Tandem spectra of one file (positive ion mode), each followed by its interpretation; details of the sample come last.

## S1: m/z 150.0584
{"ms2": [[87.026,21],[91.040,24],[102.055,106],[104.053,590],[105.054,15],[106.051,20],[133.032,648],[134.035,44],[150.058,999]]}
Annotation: Methionine, CSCCC(N)C(=O)O; C5H11NO2S, [M+H]+. No standard was run. Class: Carboxylic acids and derivatives. Confidence 0.91. Retention 0.3 min.
Peak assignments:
- 102.055 C4H8NO2+
- 104.053 C4H10NS+
- 133.032 C5H9O2S+
- 150.058 precursor
Ranked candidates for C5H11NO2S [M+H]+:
- 0.91 Methionine, CSCCC(N)C(=O)O
- 0.09 not listed

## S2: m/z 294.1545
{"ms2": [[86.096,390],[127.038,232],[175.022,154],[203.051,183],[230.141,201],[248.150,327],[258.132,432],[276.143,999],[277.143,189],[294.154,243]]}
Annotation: Composition C12H24NO7+; not identified further. Confidence 0.99. Retention 0.4 min.
Peak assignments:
- 86.096 C5H12N+
- 127.038 C6H7O3+
- 258.132 C12H20NO5+
- 276.143 C12H22NO6+
- 294.154 precursor

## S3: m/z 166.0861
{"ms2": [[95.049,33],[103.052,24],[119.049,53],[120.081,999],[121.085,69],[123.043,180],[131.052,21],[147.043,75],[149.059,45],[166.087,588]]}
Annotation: Composition C9H12NO2+; not identified further. Confidence 1.00. Retention 0.5 min.
Peak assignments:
- 119.049 C8H7O+
- 120.081 C8H10N+
- 123.043 C7H7O2+
- 149.059 C9H9O2+
- 166.087 precursor

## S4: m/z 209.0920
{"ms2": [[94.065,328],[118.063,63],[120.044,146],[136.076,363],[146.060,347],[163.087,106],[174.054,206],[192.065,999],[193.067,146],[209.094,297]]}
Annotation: Kynurenine, Nc1ccccc1C(=O)CC(N)C(=O)O; C10H12N2O3, [M+H]+. No standard was run. Class: Organooxygen compounds. Confidence 0.93. Retention 1.0 min.
Peak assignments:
- 94.065 C6H8N+ (*c1ccccc1N)
- 120.044 C7H6NO+ (*C(=O)c1ccccc1N)
- 136.076 C8H10NO+ (*CC(=O)c1ccccc1N)
- 146.060 C9H8NO+
- 163.087 C9H11N2O+
- 192.065 C10H10NO3+
- 209.094 precursor
Ranked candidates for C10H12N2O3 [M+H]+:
- 0.93 Kynurenine, Nc1ccccc1C(=O)CC(N)C(=O)O
- 0.07 not listed

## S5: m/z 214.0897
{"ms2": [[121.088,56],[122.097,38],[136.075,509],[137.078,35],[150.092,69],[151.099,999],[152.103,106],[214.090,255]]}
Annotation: Likely formula C10H15NO2S ([M+H]+, ion C10H16NO2S+). Confidence 0.96. Retention 1.6 min.
Peak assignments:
- 136.075 C8H10NO+
- 150.092 C9H12NO+
- 151.099 C9H13NO+•
- 214.090 precursor
Ranked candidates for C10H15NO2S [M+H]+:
- 0.15 4-methoxy-3,5-dimethyl-2-(methylsulfinylmethyl)pyridine, COc1c(C)cnc(CS(C)=O)c1C
- 0.85 not listed

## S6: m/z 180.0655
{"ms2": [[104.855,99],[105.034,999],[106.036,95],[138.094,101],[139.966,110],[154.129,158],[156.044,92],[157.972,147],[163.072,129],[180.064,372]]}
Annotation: Composition C9H10NO3+; not identified further. Confidence 0.99. Retention 1.9 min.
Peak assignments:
- 105.034 C7H5O+
- 180.064 precursor

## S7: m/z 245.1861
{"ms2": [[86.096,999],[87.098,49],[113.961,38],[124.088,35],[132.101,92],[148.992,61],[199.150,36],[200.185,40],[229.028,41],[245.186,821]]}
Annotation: Likely formula C12H24N2O3 ([M+H]+, ion C12H25N2O3+). Confidence 0.96. Retention 2.1 min.
Peak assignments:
- 86.096 C5H12N+
- 132.101 C6H14NO2+
- 245.186 precursor
Ranked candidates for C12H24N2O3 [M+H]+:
- 0.26 Leucylleucine, CC(C)CC(N)C(=O)NC(CC(C)C)C(=O)O
- 0.07 H-Leu-Ile-OH, CCC(C)C(NC(=O)C(N)CC(C)C)C(=O)O
- 0.05 H-Ile-Leu-OH, CCC(C)C(N)C(=O)NC(CC(C)C)C(=O)O
- 0.62 not listed

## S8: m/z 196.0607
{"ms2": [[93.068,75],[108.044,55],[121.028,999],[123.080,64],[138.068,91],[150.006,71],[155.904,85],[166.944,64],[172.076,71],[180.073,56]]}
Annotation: Composition C9H10NO4+; not identified further. Confidence 0.98. Retention 2.3 min.
Peak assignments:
- 108.044 C6H6NO+
- 121.028 C7H5O2+

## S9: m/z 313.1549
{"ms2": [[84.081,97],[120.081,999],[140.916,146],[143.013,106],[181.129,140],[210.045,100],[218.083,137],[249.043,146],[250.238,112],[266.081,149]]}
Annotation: Likely formula C18H20N2O3 ([M+H]+, ion C18H21N2O3+). Class: Carboxylic acids and derivatives. Confidence 0.99. Retention 2.5 min.
Peak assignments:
- 84.081 C5H10N+
- 120.081 C8H10N+
- 218.083 C15H10N2+•
Ranked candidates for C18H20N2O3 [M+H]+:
- 0.36 Phe-Phe, NC(Cc1ccccc1)C(=O)NC(Cc1ccccc1)C(=O)O
- 0.07 Cc1ccc(NC(=O)NC(Cc2ccccc2)C(=O)O)cc1C
- 0.57 not listed

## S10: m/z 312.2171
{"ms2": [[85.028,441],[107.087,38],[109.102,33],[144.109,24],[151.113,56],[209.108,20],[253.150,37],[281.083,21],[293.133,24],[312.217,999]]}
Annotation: Composition C17H30NO4+; not identified further. Confidence 0.98. Retention 3.9 min.
Peak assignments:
- 85.028 C4H5O2+
- 109.102 C8H13+
- 312.217 precursor

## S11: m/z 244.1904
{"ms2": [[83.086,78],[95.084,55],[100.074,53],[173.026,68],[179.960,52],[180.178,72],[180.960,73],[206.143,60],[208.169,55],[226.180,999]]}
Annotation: Likely formula C13H25NO3 ([M+H]+, ion C13H26NO3+). Confidence 0.91. Retention 4.5 min.
Peak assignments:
- 83.086 C6H11+
- 208.169 C13H22NO+
- 226.180 C13H24NO2+
Ranked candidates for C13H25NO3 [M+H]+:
- 0.21 N-Undecanoylglycine, CCCCCCCCCCC(=O)NCC(=O)O
- 0.79 not listed

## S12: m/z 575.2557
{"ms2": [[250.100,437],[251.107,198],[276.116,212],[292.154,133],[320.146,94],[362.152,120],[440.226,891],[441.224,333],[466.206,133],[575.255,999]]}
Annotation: [M+H]+ of C33H35FN2O6: para-Hydroxyatorvastatin, CC(C)c1c(C(=O)Nc2ccc(O)cc2)c(-c2ccccc2)c(-c2ccc(F)cc2)n1CCC(O)CC(O)CC(=O)O, or an isomer much like it. Class: Pyrroles. Confidence 0.92. Retention 5.1 min.
Peak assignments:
- 250.100 C14H15FO3+•
- 276.116 C16H17FO3+•
- 292.154 C16H22NO4+
- 362.152 C20H23FO5+•
- 440.226 C29H29FN2O+•
- 466.206 C30H27FN2O2+•
- 575.255 precursor
Ranked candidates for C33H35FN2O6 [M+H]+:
- 0.39 para-Hydroxyatorvastatin, CC(C)c1c(C(=O)Nc2ccc(O)cc2)c(-c2ccccc2)c(-c2ccc(F)cc2)n1CCC(O)CC(O)CC(=O)O
- 0.12 ortho-Hydroxyatorvastatin, CC(C)c1c(C(=O)Nc2ccccc2O)c(-c2ccccc2)c(-c2ccc(F)cc2)n1CCC(O)CC(O)CC(=O)O
- 0.49 not listed

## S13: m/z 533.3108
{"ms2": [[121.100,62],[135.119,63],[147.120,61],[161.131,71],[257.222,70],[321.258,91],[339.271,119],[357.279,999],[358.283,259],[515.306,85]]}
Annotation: Likely formula C30H44O8 ([M+H]+, ion C30H45O8+). Class: Steroids and steroid derivatives. Confidence 0.91. Retention 5.4 min.
Peak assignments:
- 321.258 C24H33+
- 357.279 C24H37O2+

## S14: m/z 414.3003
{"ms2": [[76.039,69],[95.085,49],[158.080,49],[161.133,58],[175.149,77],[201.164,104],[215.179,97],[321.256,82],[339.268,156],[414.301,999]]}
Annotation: Composition C26H40NO3+; not identified further. Class: Steroids and steroid derivatives. Confidence 1.00. Retention 5.5 min.
Peak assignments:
- 76.039 C2H6NO2+
- 95.085 C7H11+
- 158.080 C7H12NO3+
- 201.164 C15H21+
- 215.179 C16H23+
- 321.256 C24H33+
- 339.268 C24H35O+
- 414.301 precursor

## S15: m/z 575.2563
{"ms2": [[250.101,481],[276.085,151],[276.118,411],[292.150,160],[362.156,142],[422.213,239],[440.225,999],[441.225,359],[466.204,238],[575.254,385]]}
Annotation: [M+H]+ of C33H35FN2O6: para-Hydroxyatorvastatin, CC(C)c1c(C(=O)Nc2ccc(O)cc2)c(-c2ccccc2)c(-c2ccc(F)cc2)n1CCC(O)CC(O)CC(=O)O, or an isomer much like it. Class: Pyrroles. Confidence 0.90. Retention 6.2 min.
Peak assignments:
- 250.101 C17H13FN+
- 276.118 C19H15FN+
- 292.150 C20H19FN+
- 422.213 C26H29FNO3+
- 466.204 C30H27FN2O2+•
- 575.254 precursor
Ranked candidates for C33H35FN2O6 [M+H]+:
- 0.39 para-Hydroxyatorvastatin, CC(C)c1c(C(=O)Nc2ccc(O)cc2)c(-c2ccccc2)c(-c2ccc(F)cc2)n1CCC(O)CC(O)CC(=O)O
- 0.12 ortho-Hydroxyatorvastatin, CC(C)c1c(C(=O)Nc2ccccc2O)c(-c2ccccc2)c(-c2ccc(F)cc2)n1CCC(O)CC(O)CC(=O)O
- 0.49 not listed

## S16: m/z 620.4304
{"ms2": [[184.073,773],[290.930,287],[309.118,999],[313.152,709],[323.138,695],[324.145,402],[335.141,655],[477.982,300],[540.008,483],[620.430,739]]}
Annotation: PC 24:1, C32H62NO8P, [M+H]+; phosphatidylcholine by its class-specific fragments. Retention 7.9 min.
Peak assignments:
- 184.073 C5H15NO4P+
- 335.141 C18H24O4P+
- 620.430 precursor

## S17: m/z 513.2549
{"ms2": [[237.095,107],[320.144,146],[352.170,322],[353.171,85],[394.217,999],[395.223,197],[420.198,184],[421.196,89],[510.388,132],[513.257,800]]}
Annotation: Likely formula C32H33FN2O3 ([M+H]+, ion C32H34FN2O3+). Class: Pyrroles. Confidence 0.94. Retention 8.5 min.
Peak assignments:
- 237.095 C16H12FN+•
- 320.144 C21H19FNO+
- 394.217 C25H29FNO2+
- 420.198 C29H25FN2+•
- 421.196 C30H26FO+
- 513.257 precursor
Ranked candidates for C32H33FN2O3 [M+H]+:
- 0.22 COC(=O)CCCCn1c(-c2ccc(F)cc2)c(-c2ccccc2)c(C(=O)Nc2ccccc2)c1C(C)C (in silico)
- 0.78 not listed

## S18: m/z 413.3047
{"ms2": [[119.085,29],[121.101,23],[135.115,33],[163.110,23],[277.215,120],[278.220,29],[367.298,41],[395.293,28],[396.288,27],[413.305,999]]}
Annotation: Composition C27H41O3+; not identified further. Class: Steroids and steroid derivatives. Confidence 0.99. Retention 8.8 min.
Peak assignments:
- 119.085 C9H11+
- 121.101 C9H13+
- 277.215 C18H29O2+
- 367.298 C26H39O+
- 395.293 C27H39O2+
- 413.305 precursor
Ranked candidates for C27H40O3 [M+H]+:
- 0.25 Calcipotriol, C=C1C(=CC=C2CCCC3(C)C2CCC3C(C)C=CC(O)C2CC2)CC(O)CC1O
- 0.06 CC(CCC1OC1(C)C)C1CCC2C3C4OC4C4=CC(=O)CCC4(C)C3CCC12C
- 0.04 CC(C)C(=O)CCC(C)C1CCC2C3C4OC4C4=CC(=O)CCC4(C)C3CCC12C
- 0.65 not listed

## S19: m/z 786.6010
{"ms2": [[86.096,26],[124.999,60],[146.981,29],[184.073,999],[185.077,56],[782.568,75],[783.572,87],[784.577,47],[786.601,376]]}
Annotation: Composition C44H85NO8P+; not identified further. Class: Glycerophospholipids. Confidence 1.00. Retention 9.7 min.
Peak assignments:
- 124.999 C2H6O4P+
- 184.073 C5H15NO4P+
- 786.601 precursor

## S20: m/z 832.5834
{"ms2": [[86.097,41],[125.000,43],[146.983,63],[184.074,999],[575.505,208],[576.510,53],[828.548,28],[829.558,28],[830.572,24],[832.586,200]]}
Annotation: Composition C46H84NNaO8P+; not identified further. Class: Glycerophospholipids. Another ion of the same compound would help confirm this. Confidence 0.96. Retention 10.1 min.
Peak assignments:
- 86.097 C5H12N+
- 146.983 C2H5NaO4P+
- 832.586 precursor

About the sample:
Sample origin: Homo sapiens
MS platform: maXis 4G
Preparation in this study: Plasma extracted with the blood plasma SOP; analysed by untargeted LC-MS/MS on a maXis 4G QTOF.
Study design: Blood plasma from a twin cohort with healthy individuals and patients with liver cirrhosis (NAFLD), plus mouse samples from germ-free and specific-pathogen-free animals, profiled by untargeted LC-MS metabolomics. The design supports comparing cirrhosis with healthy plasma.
Material: blood plasma
Clinical group: liver cirrhosis
Project: Nobel twin study blood plasma
Accession: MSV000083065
